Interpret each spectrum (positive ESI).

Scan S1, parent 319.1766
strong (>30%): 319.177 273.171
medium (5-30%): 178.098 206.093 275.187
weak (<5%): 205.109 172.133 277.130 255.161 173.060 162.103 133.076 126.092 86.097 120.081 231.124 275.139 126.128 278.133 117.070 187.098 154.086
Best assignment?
C16H23N4O3+; most likely C16H22N4O3 as [M+H]+. No structure assigned. Class: Carboxylic acids and derivatives. Observed at 301 s.

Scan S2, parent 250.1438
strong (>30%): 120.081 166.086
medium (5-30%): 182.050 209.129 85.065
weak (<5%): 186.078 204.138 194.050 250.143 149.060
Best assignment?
The ion is C14H20NO3+. Class: Carboxylic acids and derivatives. Observed at 302 s.

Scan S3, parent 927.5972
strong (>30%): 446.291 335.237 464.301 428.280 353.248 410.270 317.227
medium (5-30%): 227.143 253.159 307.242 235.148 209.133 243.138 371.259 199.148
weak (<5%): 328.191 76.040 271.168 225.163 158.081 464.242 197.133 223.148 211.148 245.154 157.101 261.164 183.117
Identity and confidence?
The ion is C52H83N2O12+. Class: Steroids and steroid derivatives. Observed at 304 s.

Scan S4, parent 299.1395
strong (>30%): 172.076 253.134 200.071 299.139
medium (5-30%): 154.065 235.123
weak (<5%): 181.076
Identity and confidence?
C17H19N2O3+; most likely C17H18N2O3 as [M+H]+. No structure assigned. Class: Carboxylic acids and derivatives. Observed at 305 s.
Structure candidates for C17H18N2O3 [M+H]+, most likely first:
  CC(C)C(NC(=O)c1cccc(-c2ccccc2)n1)C(=O)O (in silico) (0.13)
  something else (0.87)

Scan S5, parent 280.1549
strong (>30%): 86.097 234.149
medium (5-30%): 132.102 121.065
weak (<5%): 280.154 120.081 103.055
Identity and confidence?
The ion is C15H22NO4+. Class: Carboxylic acids and derivatives. Observed at 313 s.

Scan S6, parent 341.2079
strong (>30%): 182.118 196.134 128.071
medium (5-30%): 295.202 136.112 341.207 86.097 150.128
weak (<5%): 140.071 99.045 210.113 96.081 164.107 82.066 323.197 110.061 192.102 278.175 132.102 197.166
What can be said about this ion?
Main product ions: 295.202 C16H27N2O3+, 196.134 C11H18NO2+, 182.118 C10H16NO2+, 128.071 C6H10NO2+. C17H29N2O5+; most likely C17H28N2O5 as [M+H]+. No structure assigned. Class: Carboxylic acids and derivatives. Observed at 321 s.

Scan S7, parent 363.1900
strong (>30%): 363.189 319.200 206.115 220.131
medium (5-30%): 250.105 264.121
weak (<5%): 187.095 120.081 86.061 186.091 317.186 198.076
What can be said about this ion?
Fragments: 319.200 C16H28N2NaO3+, 206.115 C10H17NNaO2+. C17H28N2NaO5+; most likely C17H28N2O5 as [M+Na]+. No structure assigned. Class: Carboxylic acids and derivatives. Observed at 322 s.
Structure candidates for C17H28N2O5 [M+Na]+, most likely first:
  Perindoprilat, CCCC(NC(C)C(=O)N1C(C(=O)O)CC2CCCCC21)C(=O)O (0.47)
  something else (0.53)

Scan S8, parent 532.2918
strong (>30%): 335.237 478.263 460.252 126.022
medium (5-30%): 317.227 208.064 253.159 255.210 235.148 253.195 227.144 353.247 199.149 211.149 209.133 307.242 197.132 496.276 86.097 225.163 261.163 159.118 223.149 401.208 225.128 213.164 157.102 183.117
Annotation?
Assigned ions: 478.263 C26H40NO5S+, 460.252 C26H38NO4S+, 335.237 C24H31O+, 317.227 C24H29+, 208.064 C7H14NO4S+, 126.022 C2H8NO3S+. The ion is C26H46NO8S+. Class: Steroids and steroid derivatives. Observed at 327 s.

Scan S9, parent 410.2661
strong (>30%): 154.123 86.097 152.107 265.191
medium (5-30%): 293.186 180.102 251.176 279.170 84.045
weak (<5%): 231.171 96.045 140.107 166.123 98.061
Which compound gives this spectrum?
C21H36N3O5+; most likely C21H35N3O5 as [M+H]+. No structure assigned. Another ion of the same compound would help confirm this. Observed at 329 s.

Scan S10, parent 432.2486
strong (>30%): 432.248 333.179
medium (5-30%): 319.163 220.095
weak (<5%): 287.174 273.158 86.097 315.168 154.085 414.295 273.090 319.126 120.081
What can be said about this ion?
C21H35N3NaO5+; most likely C21H35N3O5 as [M+Na]+. No structure assigned. Observed at 330 s.

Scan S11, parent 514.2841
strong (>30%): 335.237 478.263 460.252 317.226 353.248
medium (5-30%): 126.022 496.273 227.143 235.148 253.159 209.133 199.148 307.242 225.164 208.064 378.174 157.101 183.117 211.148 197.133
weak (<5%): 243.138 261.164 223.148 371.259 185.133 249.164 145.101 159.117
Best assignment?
The ion is C26H44NO7S+. Class: Steroids and steroid derivatives. Observed at 331 s.

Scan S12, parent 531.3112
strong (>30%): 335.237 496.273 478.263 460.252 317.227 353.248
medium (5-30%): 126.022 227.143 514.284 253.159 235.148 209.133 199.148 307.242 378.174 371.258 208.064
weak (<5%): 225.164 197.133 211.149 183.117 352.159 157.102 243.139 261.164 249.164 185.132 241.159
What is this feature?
C26H47N2O7S+; most likely C26H43NO7S as [M+NH4]+. No structure assigned. Class: Steroids and steroid derivatives. Observed at 332 s.
Structure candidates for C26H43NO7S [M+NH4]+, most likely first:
  7-oxo-taurodeoxycholate, CC(CCC(=O)NCCS(=O)(=O)O)C1CCC2C3C(=O)CC4CC(O)CCC4(C)C3CC(O)C12C (0.44)
  something else (0.56)

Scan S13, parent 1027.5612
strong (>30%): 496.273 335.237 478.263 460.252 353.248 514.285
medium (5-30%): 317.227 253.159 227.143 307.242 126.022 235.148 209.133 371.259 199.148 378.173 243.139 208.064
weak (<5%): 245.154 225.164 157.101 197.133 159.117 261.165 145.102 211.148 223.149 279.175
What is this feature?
The ion is C52H87N2O14S2+. Class: Steroids and steroid derivatives. Observed at 332 s.

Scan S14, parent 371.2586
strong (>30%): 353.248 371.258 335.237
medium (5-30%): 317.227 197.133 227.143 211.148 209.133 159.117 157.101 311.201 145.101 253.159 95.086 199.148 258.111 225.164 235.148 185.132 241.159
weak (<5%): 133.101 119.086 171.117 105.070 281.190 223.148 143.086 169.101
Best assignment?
Assigned ions: 353.248 C24H33O2+, 335.237 C24H31O+, 317.227 C24H29+. The ion is C24H35O3+. Class: Steroids and steroid derivatives. Observed at 334 s.

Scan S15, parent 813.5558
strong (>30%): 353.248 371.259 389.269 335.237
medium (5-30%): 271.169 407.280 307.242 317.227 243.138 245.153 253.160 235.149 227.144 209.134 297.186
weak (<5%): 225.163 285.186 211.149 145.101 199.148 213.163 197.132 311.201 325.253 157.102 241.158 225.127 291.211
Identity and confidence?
The ion is C48H77O10+. Class: Steroids and steroid derivatives. Observed at 335 s.

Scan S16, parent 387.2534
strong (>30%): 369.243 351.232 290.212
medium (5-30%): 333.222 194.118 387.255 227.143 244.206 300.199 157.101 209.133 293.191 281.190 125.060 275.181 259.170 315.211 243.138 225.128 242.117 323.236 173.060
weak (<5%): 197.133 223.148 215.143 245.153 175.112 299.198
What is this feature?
The ion is C24H35O4+. Class: Steroids and steroid derivatives. Observed at 337 s.
Structure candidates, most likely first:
  3,12-Dioxo-5beta-chol-8(14)-en-24-oic Acid, CC(CCC(=O)O)C1CCC2=C3CCC4CC(=O)CCC4(C)C3CC(=O)C21C as [M+H]+ (0.20)
  12alpha-hydroxy-3,7-diketocholanic acid, CC(CCC(=O)O)C1CCC2C3C(=O)CC4CC(=O)CCC4(C)C3CC(O)C12C as [M+H-H2O]+ (0.06)
  something else (0.74)

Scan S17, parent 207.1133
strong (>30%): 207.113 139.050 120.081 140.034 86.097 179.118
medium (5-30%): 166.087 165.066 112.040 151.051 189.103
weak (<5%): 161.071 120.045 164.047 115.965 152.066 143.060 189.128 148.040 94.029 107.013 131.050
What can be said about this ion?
The ion is C11H15N2O2+. Observed at 337 s.

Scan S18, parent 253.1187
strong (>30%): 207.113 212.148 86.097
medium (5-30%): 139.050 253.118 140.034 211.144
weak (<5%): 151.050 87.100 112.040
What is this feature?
C12H17N2O4+; most likely C12H16N2O4 as [M+H]+. No structure assigned. Class: Carboxylic acids and derivatives. Observed at 342 s.
Structure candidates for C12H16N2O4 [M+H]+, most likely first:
  CCC(C)C(NC(=O)c1ncccc1O)C(=O)O (0.16)
  something else (0.84)

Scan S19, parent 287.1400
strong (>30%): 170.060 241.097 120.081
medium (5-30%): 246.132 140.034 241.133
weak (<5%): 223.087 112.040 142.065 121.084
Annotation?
C16H19N2O3+; most likely C16H18N2O3 as [M+H]+. No structure assigned. Observed at 343 s.

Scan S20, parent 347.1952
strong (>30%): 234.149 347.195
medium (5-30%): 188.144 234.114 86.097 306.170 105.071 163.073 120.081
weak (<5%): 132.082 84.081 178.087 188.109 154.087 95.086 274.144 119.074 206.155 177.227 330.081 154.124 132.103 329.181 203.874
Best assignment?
The ion is C17H28N2NaO4+. Class: Carboxylic acids and derivatives. Another ion of the same compound would help confirm this. Observed at 344 s.

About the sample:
Organism: Alteromonas
MS platform: Q Exactive
Preparation in this study: Culture extracts, PPL solid-phase extraction, with or without acidification to pH 2; Q Exactive DDA-MS/MS, native ESI with or without post-column iron addition.
Extract: PPL SPE, not acidified
Medium: iron-supplemented medium
Genotype: wild type
Data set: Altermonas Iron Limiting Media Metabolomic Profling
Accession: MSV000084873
